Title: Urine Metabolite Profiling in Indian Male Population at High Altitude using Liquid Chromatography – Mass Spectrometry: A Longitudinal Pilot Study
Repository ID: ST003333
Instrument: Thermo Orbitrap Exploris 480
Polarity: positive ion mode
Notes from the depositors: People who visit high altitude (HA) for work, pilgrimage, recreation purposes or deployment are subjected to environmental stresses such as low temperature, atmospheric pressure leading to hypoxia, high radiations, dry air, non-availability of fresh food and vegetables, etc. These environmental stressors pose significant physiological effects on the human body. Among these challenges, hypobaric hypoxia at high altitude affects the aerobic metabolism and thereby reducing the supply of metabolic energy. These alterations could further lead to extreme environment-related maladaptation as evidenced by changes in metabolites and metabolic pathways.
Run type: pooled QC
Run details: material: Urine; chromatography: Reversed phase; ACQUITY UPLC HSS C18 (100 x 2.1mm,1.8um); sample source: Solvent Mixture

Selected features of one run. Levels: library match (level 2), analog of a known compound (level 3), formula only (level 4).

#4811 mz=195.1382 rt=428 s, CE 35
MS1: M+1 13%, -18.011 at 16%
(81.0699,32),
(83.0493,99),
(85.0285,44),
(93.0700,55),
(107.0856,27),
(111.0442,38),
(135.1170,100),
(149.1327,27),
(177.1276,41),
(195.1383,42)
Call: Ion formula C12H19O2+; adduct and structure open. Confidence 1.00.
Annotated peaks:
  m/z 195.1383 C12H19O2+ precursor
  m/z 177.1276 C12H17O+
  m/z 149.1327 C11H17+
  m/z 135.1170 C10H15+
  m/z 111.0442 C6H7O2+
  m/z 107.0856 C8H11+
  m/z 93.0700 C7H9+
  m/z 85.0285 C4H5O2+
  m/z 83.0493 C5H7O+
  m/z 81.0699 C6H9+

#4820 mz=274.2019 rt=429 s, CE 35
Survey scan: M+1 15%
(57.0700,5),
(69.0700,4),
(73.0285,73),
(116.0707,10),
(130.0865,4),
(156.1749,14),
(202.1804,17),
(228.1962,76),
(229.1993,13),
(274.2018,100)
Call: Ion formula C14H28NO4+; adduct and structure open. Class: Carboxylic acids and derivatives. Confidence 0.95.
Annotated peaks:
  m/z 274.2018 C14H28NO4+ precursor
  m/z 228.1962 C13H26NO2+
  m/z 202.1804 C11H24NO2+
  m/z 156.1749 C10H22N+
  m/z 130.0865 C6H12NO2+
  m/z 116.0707 C5H10NO2+
  m/z 73.0285 C3H5O2+
  m/z 69.0700 C5H9+
  m/z 57.0700 C4H9+

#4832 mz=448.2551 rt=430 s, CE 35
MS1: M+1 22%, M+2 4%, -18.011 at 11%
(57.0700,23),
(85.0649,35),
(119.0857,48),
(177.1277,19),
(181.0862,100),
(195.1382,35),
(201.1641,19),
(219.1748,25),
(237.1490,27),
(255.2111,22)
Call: Ion formula probably C21H38NO9+. Confidence 0.63.
Annotated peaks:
  m/z 255.2111 C19H27+
  m/z 237.1490 C14H21O3+
  m/z 219.1748 C15H23O+
  m/z 201.1641 C15H21+
  m/z 195.1382 C12H19O2+
  m/z 181.0862 C10H13O3+
  m/z 177.1277 C12H17O+
  m/z 119.0857 C9H11+
  m/z 85.0649 C5H9O+
  m/z 57.0700 C4H9+

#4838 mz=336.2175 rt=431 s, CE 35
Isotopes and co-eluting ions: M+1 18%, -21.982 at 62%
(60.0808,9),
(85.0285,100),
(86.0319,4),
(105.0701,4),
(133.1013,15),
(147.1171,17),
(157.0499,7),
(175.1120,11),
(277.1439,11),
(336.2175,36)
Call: Ion formula C19H30NO4+; adduct and structure open. Class: Fatty Acyls. Confidence 1.00.
Annotated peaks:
  m/z 336.2175 C19H30NO4+ precursor
  m/z 277.1439 C16H21O4+
  m/z 175.1120 C12H15O+
  m/z 157.0499 C7H9O4+
  m/z 147.1171 C11H15+
  m/z 133.1013 C10H13+
  m/z 105.0701 C8H9+
  m/z 85.0285 C4H5O2+
  m/z 60.0808 C3H10N+

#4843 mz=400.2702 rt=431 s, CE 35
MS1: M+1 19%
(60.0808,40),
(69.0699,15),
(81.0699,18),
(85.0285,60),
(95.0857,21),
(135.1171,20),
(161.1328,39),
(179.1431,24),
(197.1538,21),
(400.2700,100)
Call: Fragments are those of a acylcarnitine. Mass fits CAR 14:2;O2, C21H37NO6, as [M+H]+.
Annotated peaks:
  m/z 400.2700 C21H38NO6+ precursor
  m/z 197.1538 C12H21O2+
  m/z 179.1431 C12H19O+
  m/z 161.1328 C12H17+
  m/z 135.1171 C10H15+
  m/z 95.0857 C7H11+
  m/z 85.0285 C4H5O2+
  m/z 81.0699 C6H9+
  m/z 69.0699 C5H9+
  m/z 60.0808 C3H10N+

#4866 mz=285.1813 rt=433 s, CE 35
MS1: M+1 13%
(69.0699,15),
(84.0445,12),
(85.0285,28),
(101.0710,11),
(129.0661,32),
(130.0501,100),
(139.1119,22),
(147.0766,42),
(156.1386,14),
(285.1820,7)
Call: Ion formula C14H25N2O4+; adduct and structure open. Class: Carboxylic acids and derivatives. Confidence 1.00.
Annotated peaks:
  m/z 285.1820 C14H25N2O4+ precursor
  m/z 156.1386 C9H18NO+
  m/z 147.0766 C5H11N2O3+
  m/z 139.1119 C9H15O+
  m/z 130.0501 C5H8NO3+
  m/z 129.0661 C5H9N2O2+
  m/z 101.0710 C4H9N2O+
  m/z 85.0285 C4H5O2+
  m/z 84.0445 C4H6NO+
  m/z 69.0699 C5H9+

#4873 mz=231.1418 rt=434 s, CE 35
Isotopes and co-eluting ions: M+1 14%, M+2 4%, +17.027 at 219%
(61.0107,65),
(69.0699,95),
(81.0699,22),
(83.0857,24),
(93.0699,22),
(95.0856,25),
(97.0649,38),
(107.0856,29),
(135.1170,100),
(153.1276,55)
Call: Ion formula C12H23O2S+; adduct and structure open. Confidence 0.99.
Annotated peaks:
  m/z 153.1276 C10H17O+
  m/z 135.1170 C10H15+
  m/z 107.0856 C8H11+
  m/z 97.0649 C6H9O+
  m/z 95.0856 C7H11+
  m/z 93.0699 C7H9+
  m/z 83.0857 C6H11+
  m/z 81.0699 C6H9+
  m/z 69.0699 C5H9+
  m/z 61.0107 C2H5S+

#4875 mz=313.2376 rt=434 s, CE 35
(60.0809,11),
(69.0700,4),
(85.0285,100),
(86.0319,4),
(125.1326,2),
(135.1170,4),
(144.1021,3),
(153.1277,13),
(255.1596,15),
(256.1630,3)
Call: Ion formula C18H33O4+; adduct and structure open. Confidence 0.98.
Annotated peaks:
  m/z 255.1596 C14H23O4+
  m/z 153.1277 C10H17O+
  m/z 135.1170 C10H15+
  m/z 85.0285 C4H5O2+
  m/z 69.0700 C5H9+

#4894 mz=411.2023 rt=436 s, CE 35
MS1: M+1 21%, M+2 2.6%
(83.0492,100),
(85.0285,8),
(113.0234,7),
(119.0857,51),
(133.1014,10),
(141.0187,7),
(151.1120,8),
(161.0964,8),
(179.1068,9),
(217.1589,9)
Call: Ion formula probably C21H31O8+. Confidence 0.79.
Annotated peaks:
  m/z 217.1589 C15H21O+
  m/z 179.1068 C11H15O2+
  m/z 161.0964 C11H13O+
  m/z 151.1120 C10H15O+
  m/z 141.0187 C6H5O4+
  m/z 133.1014 C10H13+
  m/z 119.0857 C9H11+
  m/z 113.0234 C5H5O3+
  m/z 85.0285 C4H5O2+
  m/z 83.0492 C5H7O+

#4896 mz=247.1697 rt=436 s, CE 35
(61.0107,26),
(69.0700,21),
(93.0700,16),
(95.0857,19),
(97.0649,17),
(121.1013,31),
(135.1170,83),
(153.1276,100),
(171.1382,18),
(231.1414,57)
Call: Ion formula C16H23O2+; adduct and structure open. Confidence 0.98.
Ranked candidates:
  10-phenoxydecanoic acid, O=C(O)CCCCCCCCCOc1ccccc1 as [M+H-H2O]+, p=6%
  C=CCCCCCCCC(=O)Oc1ccccc1 as [M+H]+ (in silico), p=5%
  not listed, p=89%
Annotated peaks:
  m/z 171.1382 C10H19O2+
  m/z 153.1276 C10H17O+
  m/z 135.1170 C10H15+
  m/z 121.1013 C9H13+
  m/z 97.0649 C6H9O+
  m/z 95.0857 C7H11+
  m/z 93.0700 C7H9+
  m/z 69.0700 C5H9+

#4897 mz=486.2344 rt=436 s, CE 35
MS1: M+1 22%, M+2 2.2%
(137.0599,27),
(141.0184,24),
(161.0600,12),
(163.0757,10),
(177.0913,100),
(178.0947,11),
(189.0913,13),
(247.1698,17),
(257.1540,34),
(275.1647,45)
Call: Ion C23H36NO10+, likely [M+NH4]+ of C23H32O10; structure open. Confidence 0.97.
Annotated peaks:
  m/z 275.1647 C17H23O3+
  m/z 257.1540 C17H21O2+
  m/z 247.1698 C16H23O2+
  m/z 189.0913 C12H13O2+
  m/z 177.0913 C11H13O2+
  m/z 163.0757 C10H11O2+
  m/z 161.0600 C10H9O2+
  m/z 141.0184 C6H5O4+
  m/z 137.0599 C8H9O2+

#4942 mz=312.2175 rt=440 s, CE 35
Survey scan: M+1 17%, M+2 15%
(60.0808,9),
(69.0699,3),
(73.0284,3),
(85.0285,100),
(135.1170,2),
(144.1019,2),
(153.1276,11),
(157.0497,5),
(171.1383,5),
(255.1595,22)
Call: Ion formula C17H30NO4+; adduct and structure open. Class: Fatty Acyls. Confidence 1.00.
Annotated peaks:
  m/z 255.1595 C14H23O4+
  m/z 171.1383 C10H19O2+
  m/z 157.0497 C7H9O4+
  m/z 153.1276 C10H17O+
  m/z 85.0285 C4H5O2+
  m/z 60.0808 C3H10N+

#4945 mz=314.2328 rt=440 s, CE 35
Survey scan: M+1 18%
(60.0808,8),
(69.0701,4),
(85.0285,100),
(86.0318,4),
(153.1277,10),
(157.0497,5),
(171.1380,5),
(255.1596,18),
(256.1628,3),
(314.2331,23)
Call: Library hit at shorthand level: CAR 10:1 | C17H32NO4 | [M]+. Compound class: acylcarnitine.
Annotated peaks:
  m/z 314.2331 C17H32NO4+ precursor
  m/z 255.1596 C14H23O4+
  m/z 153.1277 C10H17O+
  m/z 85.0285 C4H5O2+
  m/z 60.0808 C3H10N+

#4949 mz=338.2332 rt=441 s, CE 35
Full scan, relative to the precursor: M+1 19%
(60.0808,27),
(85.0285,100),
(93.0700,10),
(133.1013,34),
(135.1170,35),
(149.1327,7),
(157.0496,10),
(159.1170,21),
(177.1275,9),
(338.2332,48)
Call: [M+H]+ of CAR 12:3, C19H31NO4 (rule-based lipid annotation). The chain is known only by its carbons and double bonds.
Annotated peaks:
  m/z 338.2332 C19H32NO4+ precursor
  m/z 177.1275 C12H17O+
  m/z 159.1170 C12H15+
  m/z 157.0496 C7H9O4+
  m/z 149.1327 C11H17+
  m/z 135.1170 C10H15+
  m/z 133.1013 C10H13+
  m/z 93.0700 C7H9+
  m/z 85.0285 C4H5O2+
  m/z 60.0808 C3H10N+

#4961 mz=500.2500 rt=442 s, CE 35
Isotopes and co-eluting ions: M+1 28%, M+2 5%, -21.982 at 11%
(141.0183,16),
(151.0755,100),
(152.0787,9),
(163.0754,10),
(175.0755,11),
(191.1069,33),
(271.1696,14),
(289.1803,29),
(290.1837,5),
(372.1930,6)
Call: Ion C24H38NO10+, likely [M+NH4]+ of C24H34O10; structure open. Confidence 0.99.
Annotated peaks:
  m/z 289.1803 C18H25O3+
  m/z 271.1696 C18H23O2+
  m/z 191.1069 C12H15O2+
  m/z 175.0755 C11H11O2+
  m/z 163.0754 C10H11O2+
  m/z 151.0755 C9H11O2+
  m/z 141.0183 C6H5O4+

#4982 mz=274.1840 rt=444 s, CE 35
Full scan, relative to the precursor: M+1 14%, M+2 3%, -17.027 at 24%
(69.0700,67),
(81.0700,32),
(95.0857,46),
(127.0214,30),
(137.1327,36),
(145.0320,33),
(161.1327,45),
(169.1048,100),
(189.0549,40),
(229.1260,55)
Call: Ion formula C14H28NO2S+; adduct and structure open. Confidence 0.93.
Annotated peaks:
  m/z 229.1260 C12H21O2S+
  m/z 169.1048 C10H17S+
  m/z 161.1327 C12H17+
  m/z 145.0320 C6H9O2S+
  m/z 137.1327 C10H17+
  m/z 127.0214 C6H7OS+
  m/z 95.0857 C7H11+
  m/z 81.0700 C6H9+
  m/z 69.0700 C5H9+

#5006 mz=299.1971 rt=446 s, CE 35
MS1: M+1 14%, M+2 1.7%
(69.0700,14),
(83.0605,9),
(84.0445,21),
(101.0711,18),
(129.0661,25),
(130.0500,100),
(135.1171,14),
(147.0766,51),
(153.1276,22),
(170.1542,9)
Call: Ion formula C15H27N2O4+; adduct and structure open. Confidence 1.00.
Annotated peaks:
  m/z 170.1542 C10H20NO+
  m/z 153.1276 C10H17O+
  m/z 147.0766 C5H11N2O3+
  m/z 135.1171 C10H15+
  m/z 130.0500 C5H8NO3+
  m/z 129.0661 C5H9N2O2+
  m/z 101.0711 C4H9N2O+
  m/z 84.0445 C4H6NO+
  m/z 83.0605 C4H7N2+
  m/z 69.0700 C5H9+

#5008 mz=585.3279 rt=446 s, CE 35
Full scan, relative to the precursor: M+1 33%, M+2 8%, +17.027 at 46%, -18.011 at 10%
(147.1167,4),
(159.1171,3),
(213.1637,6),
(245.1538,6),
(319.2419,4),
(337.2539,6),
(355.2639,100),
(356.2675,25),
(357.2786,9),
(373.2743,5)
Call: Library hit: Cholic acid glucuronide; C30H48O11; [M+H]+; CC(CCC(=O)O)C1CCC2C3C(O)CC4CC(OC5OC(C(=O)O)C(O)C(O)C5O)CCC4(C)C3CC(O)C12C. No standard was run, so an isomer is possible. Class: Lipids and lipid-like molecules / Steroids and steroid derivatives.
Annotated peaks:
  m/z 373.2743 C24H37O3+
  m/z 355.2639 C24H35O2+
  m/z 319.2419 C24H31+
  m/z 245.1538 C16H21O2+
  m/z 213.1637 C16H21+
  m/z 159.1171 C12H15+
  m/z 147.1167 C11H15+

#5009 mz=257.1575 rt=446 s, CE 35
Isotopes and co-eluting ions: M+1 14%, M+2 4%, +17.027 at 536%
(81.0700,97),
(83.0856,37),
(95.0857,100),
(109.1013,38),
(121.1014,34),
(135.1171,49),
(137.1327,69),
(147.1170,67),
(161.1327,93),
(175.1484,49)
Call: Ion formula probably C14H25O2S+. Confidence 0.70.
Annotated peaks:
  m/z 175.1484 C13H19+
  m/z 161.1327 C12H17+
  m/z 147.1170 C11H15+
  m/z 137.1327 C10H17+
  m/z 135.1171 C10H15+
  m/z 121.1014 C9H13+
  m/z 109.1013 C8H13+
  m/z 95.0857 C7H11+
  m/z 83.0856 C6H11+
  m/z 81.0700 C6H9+

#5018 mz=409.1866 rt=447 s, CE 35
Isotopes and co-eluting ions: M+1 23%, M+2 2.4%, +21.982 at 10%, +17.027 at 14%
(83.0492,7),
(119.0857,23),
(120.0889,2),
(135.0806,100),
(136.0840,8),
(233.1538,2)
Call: Ion C21H29O8+, likely [M+H]+ of C21H28O8; structure open. Confidence 0.77.
Annotated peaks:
  m/z 135.0806 C9H11O+
  m/z 119.0857 C9H11+
  m/z 83.0492 C5H7O+
